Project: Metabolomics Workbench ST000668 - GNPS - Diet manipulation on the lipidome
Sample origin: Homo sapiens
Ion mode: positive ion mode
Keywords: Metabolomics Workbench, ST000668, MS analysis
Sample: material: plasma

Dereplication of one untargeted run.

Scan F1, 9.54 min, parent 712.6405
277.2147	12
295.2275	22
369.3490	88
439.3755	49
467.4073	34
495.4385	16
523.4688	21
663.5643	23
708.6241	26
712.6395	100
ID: triacylglycerol; TG 40:0; C43H82O6; [M+NH4]+.
Annotated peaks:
- 277.2147 C18H29O2+
- 295.2275 C18H31O3+
- 369.3490 C27H45+
- 439.3755 C27H51O4+
- 467.4073 C29H55O4+
- 495.4385 C31H59O4+
- 523.4688 C33H63O4+
- 712.6395 C43H86NO6+ precursor

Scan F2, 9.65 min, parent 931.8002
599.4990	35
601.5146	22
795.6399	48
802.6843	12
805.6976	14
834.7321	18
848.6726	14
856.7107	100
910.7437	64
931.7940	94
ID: No confident match or formula.

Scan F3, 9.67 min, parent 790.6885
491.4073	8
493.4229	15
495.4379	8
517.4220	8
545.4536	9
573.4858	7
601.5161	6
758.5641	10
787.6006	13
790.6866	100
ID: Level 3: TG 46:3 | C49H88O6 | [M+NH4]+.
Annotated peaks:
- 491.4073 C31H55O4+
- 493.4229 C31H57O4+
- 495.4379 C31H59O4+
- 517.4220 C33H57O4+
- 545.4536 C35H61O4+
- 573.4858 C37H65O4+
- 601.5161 C39H69O4+
- 790.6866 C49H92NO6+ precursor

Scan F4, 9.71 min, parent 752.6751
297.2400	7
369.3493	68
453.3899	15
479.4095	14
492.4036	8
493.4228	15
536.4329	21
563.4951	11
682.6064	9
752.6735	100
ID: Level 3: TG 43:1 | C46H86O6 | [M+NH4]+.
Annotated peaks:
- 297.2400 C18H33O3+
- 369.3493 C27H45+
- 453.3899 C28H53O4+
- 479.4095 C30H55O4+
- 493.4228 C31H57O4+
- 752.6735 C46H90NO6+ precursor

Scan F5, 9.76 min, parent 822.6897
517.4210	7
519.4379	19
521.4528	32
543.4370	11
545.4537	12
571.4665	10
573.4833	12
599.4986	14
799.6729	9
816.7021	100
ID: No confident match or formula.

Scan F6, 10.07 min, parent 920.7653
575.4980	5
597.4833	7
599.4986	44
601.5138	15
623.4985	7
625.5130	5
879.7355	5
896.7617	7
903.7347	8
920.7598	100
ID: Lipid: TG 56:8 (C59H98O6, [M+NH4]+).
Annotated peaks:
- 575.4980 C37H67O4+
- 597.4833 C39H65O4+
- 599.4986 C39H67O4+
- 601.5138 C39H69O4+
- 623.4985 C41H67O4+
- 879.7355 C57H99O6+
- 920.7598 C59H102NO6+ precursor

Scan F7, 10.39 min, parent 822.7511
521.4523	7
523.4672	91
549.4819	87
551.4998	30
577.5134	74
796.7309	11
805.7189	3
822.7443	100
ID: triacylglycerol; TG 48:1; C51H96O6; [M+NH4]+.
Annotated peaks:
- 521.4523 C33H61O4+
- 551.4998 C35H67O4+
- 822.7443 C51H100NO6+ precursor

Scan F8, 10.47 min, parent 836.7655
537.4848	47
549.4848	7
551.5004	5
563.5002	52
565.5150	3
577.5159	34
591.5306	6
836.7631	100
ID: [M+NH4]+ of TG 49:1, C52H98O6 (rule-based lipid annotation). Sum composition; the individual chains are not resolved.
Annotated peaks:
- 537.4848 C34H65O4+
- 549.4848 C35H65O4+
- 551.5004 C35H67O4+
- 563.5002 C36H67O4+
- 565.5150 C36H69O4+
- 577.5159 C37H69O4+
- 591.5306 C38H71O4+
- 836.7631 C52H102NO6+ precursor

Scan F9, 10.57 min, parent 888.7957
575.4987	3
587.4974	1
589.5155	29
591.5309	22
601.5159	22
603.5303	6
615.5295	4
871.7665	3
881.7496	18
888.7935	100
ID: [M+NH4]+ of TG 53:3, C56H102O6 (rule-based lipid annotation). Only the total of carbons and double bonds is known.
Annotated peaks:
- 575.4987 C37H67O4+
- 589.5155 C38H69O4+
- 591.5309 C38H71O4+
- 601.5159 C39H69O4+
- 603.5303 C39H71O4+
- 615.5295 C40H71O4+
- 888.7935 C56H106NO6+ precursor
